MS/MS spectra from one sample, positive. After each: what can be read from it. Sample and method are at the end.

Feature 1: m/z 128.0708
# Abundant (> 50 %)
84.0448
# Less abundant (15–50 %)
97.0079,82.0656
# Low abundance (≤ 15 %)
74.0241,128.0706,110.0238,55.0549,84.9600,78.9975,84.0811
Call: Assigned ions: 84.0448 C4H6NO+, 82.0656 C5H8N+. The ion is C6H10NO2+. Estimated probability 1.00. Retention time: 6.8 min.

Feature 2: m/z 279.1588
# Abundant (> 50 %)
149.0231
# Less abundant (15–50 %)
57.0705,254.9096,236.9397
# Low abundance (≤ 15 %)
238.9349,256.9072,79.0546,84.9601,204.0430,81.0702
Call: Fragment formulas: 149.0231 C8H5O3+, 79.0546 C6H7+, 57.0705 C4H9+. The ion is C16H23O4+. Estimated probability 1.00. Retention time: 6.8 min.
Possible structures for C16H22O4 [M+H]+ (probability): 0.07 Octyl hydrogen phthalate, CCCCCCCCOC(=O)c1ccccc1C(=O)O | 0.05 Diisobutyl phthalate, CC(C)COC(=O)c1ccccc1C(=O)OCC(C)C | 0.05 MEHP, CCCCC(CC)COC(=O)c1ccccc1C(=O)O | 0.83 none of these

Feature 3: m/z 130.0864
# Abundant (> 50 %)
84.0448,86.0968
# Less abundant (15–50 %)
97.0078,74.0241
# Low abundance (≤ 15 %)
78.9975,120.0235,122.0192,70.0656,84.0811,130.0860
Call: Fragment formulas: 86.0968 C5H12N+, 84.0448 C4H6NO+, 74.0241 C2H4NO2+, 70.0656 C4H8N+. The ion is C6H12NO2+. Estimated probability 0.99. Retention time: 6.8 min.

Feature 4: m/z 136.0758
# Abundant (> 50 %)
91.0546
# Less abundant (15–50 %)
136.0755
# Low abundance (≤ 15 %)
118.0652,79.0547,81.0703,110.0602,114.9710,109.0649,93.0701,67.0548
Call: Assigned ions: 118.0652 C8H8N+, 91.0546 C7H7+. The ion is C8H10NO+. Estimated probability 1.00. Retention time: 6.9 min.

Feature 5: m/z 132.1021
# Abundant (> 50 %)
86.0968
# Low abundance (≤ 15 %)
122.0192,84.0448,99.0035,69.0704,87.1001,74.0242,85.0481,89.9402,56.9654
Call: Fragment formulas: 86.0968 C5H12N+, 84.0448 C4H6NO+, 74.0242 C2H4NO2+, 69.0704 C5H9+. Likely formula C6H13NO2 ([M+H]+, ion C6H14NO2+). Likely class: Carboxylic acids and derivatives. Estimated probability 0.98. Retention time: 6.9 min.
Possible structures for C6H13NO2 [M+H]+ (probability): 0.19 Leucine, CC(C)CC(N)C(=O)O | 0.13 Isoleucine, CCC(C)C(N)C(=O)O | 0.68 none of these

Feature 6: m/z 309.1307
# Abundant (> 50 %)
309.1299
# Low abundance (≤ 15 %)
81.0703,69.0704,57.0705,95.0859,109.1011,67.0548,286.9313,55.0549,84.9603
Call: The ion is C12H17N6O4+. This ion alone may not settle the call. Estimated probability 0.93. Retention time: 6.9 min.

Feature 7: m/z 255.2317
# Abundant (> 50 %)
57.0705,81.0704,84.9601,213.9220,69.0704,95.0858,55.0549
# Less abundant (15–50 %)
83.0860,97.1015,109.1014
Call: Fragments: 95.0858 C7H11+, 83.0860 C6H11+, 81.0704 C6H9+, 69.0704 C5H9+, 57.0705 C4H9+, 55.0549 C4H7+. The ion is C16H31O2+. Estimated probability 1.00. Retention time: 7.0 min.

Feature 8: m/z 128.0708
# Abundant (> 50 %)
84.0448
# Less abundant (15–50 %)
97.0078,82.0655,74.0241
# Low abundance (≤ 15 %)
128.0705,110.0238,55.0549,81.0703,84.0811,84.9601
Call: Fragment formulas: 84.0448 C4H6NO+, 82.0655 C5H8N+. The ion is C6H10NO2+. Estimated probability 1.00. Retention time: 7.0 min.

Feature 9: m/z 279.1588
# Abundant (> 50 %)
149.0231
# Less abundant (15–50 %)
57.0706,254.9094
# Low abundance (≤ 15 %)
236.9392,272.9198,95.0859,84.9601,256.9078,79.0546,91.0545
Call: Main product ions: 149.0231 C8H5O3+, 95.0859 C7H11+, 79.0546 C6H7+, 57.0706 C4H9+. The ion is C16H23O4+. Estimated probability 1.00. Retention time: 7.0 min.
Possible structures for C16H22O4 [M+H]+ (probability): 0.07 Octyl hydrogen phthalate, CCCCCCCCOC(=O)c1ccccc1C(=O)O | 0.03 Diisobutyl phthalate, CC(C)COC(=O)c1ccccc1C(=O)OCC(C)C | 0.90 none of these

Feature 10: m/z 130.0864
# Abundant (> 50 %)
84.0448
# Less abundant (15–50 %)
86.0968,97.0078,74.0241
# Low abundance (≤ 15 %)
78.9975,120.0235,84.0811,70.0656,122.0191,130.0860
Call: Assigned ions: 86.0968 C5H12N+, 84.0811 C5H10N+, 84.0448 C4H6NO+, 74.0241 C2H4NO2+, 70.0656 C4H8N+. The ion is C6H12NO2+. Estimated probability 0.99. Retention time: 7.0 min.

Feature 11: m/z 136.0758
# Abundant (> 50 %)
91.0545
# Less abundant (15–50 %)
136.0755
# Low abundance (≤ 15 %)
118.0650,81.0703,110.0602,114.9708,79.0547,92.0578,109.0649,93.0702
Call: Main product ions: 118.0650 C8H8N+, 91.0545 C7H7+, 81.0703 C6H9+. The ion is C8H10NO+. Estimated probability 1.00. Retention time: 7.1 min.

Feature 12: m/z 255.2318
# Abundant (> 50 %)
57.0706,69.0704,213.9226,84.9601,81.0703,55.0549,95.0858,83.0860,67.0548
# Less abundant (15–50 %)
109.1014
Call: Peaks explained: 81.0703 C6H9+, 69.0704 C5H9+, 57.0706 C4H9+, 55.0549 C4H7+. The ion is C16H31O2+. Estimated probability 1.00. Retention time: 7.2 min.

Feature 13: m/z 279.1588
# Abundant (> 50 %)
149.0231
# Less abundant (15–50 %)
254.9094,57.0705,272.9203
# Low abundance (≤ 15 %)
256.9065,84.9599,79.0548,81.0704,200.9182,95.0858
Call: Fragment formulas: 149.0231 C8H5O3+, 79.0548 C6H7+, 57.0705 C4H9+. The ion is C16H23O4+. Estimated probability 1.00. Retention time: 7.2 min.
Possible structures for C16H22O4 [M+H]+ (probability): 0.07 Octyl hydrogen phthalate, CCCCCCCCOC(=O)c1ccccc1C(=O)O | 0.04 Dibutyl phthalate, CCCCOC(=O)c1ccccc1C(=O)OCCCC | 0.04 Diisobutyl phthalate, CC(C)COC(=O)c1ccccc1C(=O)OCC(C)C | 0.85 none of these

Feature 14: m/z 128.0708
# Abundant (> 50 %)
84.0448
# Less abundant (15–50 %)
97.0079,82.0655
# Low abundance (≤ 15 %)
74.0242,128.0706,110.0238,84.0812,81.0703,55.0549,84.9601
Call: Fragment formulas: 84.0448 C4H6NO+, 82.0655 C5H8N+, 74.0242 C2H4NO2+. The ion is C6H10NO2+. Estimated probability 1.00. Retention time: 7.2 min.

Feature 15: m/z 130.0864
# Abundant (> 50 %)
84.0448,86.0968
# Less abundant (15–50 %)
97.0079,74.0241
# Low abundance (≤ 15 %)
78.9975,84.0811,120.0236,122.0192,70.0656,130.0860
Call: Fragment formulas: 86.0968 C5H12N+, 84.0448 C4H6NO+, 74.0241 C2H4NO2+. The ion is C6H12NO2+. Estimated probability 0.99. Retention time: 7.2 min.

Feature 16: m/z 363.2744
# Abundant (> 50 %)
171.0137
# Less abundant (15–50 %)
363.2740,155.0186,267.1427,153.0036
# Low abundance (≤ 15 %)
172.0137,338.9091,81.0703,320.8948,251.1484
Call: Unknown. Retention time: 7.2 min.

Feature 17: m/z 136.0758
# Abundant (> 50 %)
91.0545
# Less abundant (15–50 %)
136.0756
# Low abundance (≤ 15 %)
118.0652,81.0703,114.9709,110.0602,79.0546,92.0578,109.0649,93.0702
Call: Assigned ions: 118.0652 C8H8N+, 110.0602 C6H8NO+, 109.0649 C7H9O+, 91.0545 C7H7+, 81.0703 C6H9+, 79.0546 C6H7+. The ion is C8H10NO+. Estimated probability 1.00. Retention time: 7.2 min.

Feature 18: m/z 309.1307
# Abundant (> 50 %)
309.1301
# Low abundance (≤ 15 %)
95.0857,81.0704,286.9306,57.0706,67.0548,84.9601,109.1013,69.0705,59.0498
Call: The ion is C12H17N6O4+. This ion alone may not settle the call. Estimated probability 0.90. Retention time: 7.3 min.

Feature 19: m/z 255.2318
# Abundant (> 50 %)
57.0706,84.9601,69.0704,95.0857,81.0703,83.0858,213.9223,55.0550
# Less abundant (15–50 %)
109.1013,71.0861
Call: Fragments: 95.0857 C7H11+, 81.0703 C6H9+, 69.0704 C5H9+, 57.0706 C4H9+. The ion is C16H31O2+. Estimated probability 1.00. Retention time: 7.3 min.

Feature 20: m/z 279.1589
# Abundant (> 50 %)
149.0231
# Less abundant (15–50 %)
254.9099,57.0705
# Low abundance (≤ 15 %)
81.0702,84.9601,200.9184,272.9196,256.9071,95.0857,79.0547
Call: Peaks explained: 149.0231 C8H5O3+, 95.0857 C7H11+, 81.0702 C6H9+, 57.0705 C4H9+. The ion is C16H23O4+. Likely class: Benzene and substituted derivatives. Estimated probability 1.00. Retention time: 7.4 min.
Possible structures for C16H22O4 [M+H]+ (probability): 0.22 Octyl hydrogen phthalate, CCCCCCCCOC(=O)c1ccccc1C(=O)O | 0.05 Dibutyl phthalate, CCCCOC(=O)c1ccccc1C(=O)OCCCC | 0.03 Diisobutyl phthalate, CC(C)COC(=O)c1ccccc1C(=O)OCC(C)C | 0.70 none of these

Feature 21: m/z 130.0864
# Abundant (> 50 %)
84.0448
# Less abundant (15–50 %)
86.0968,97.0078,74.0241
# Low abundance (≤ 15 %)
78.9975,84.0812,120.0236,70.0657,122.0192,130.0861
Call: Main product ions: 86.0968 C5H12N+, 84.0448 C4H6NO+, 74.0241 C2H4NO2+. The ion is C6H12NO2+. Estimated probability 0.99. Retention time: 7.4 min.

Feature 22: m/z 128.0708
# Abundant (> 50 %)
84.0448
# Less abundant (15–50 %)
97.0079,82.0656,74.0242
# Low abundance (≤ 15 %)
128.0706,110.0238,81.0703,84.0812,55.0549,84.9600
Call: Assigned ions: 84.0812 C5H10N+, 84.0448 C4H6NO+, 82.0656 C5H8N+, 74.0242 C2H4NO2+. The ion is C6H10NO2+. Estimated probability 1.00. Retention time: 7.4 min.

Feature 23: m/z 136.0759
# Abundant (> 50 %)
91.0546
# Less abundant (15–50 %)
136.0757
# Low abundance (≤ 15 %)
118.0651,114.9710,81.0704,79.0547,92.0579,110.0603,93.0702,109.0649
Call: The ion is C8H10NO+. Estimated probability 1.00. Retention time: 7.4 min.

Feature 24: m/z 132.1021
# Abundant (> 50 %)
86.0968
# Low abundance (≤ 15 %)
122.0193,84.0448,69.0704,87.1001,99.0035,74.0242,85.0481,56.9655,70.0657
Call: Fragments: 86.0968 C5H12N+, 84.0448 C4H6NO+, 69.0704 C5H9+. Likely formula C6H13NO2 ([M+H]+, ion C6H14NO2+). Likely class: Carboxylic acids and derivatives. Estimated probability 0.95. Retention time: 7.4 min.
Possible structures for C6H13NO2 [M+H]+ (probability): 0.29 Leucine, CC(C)CC(N)C(=O)O | 0.13 Isoleucine, CCC(C)C(N)C(=O)O | 0.03 Norleucine, CCCCC(N)C(=O)O | 0.55 none of these

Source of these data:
Mass spectrometer: Q Exactive Plus
Run type: pooled QC
Method: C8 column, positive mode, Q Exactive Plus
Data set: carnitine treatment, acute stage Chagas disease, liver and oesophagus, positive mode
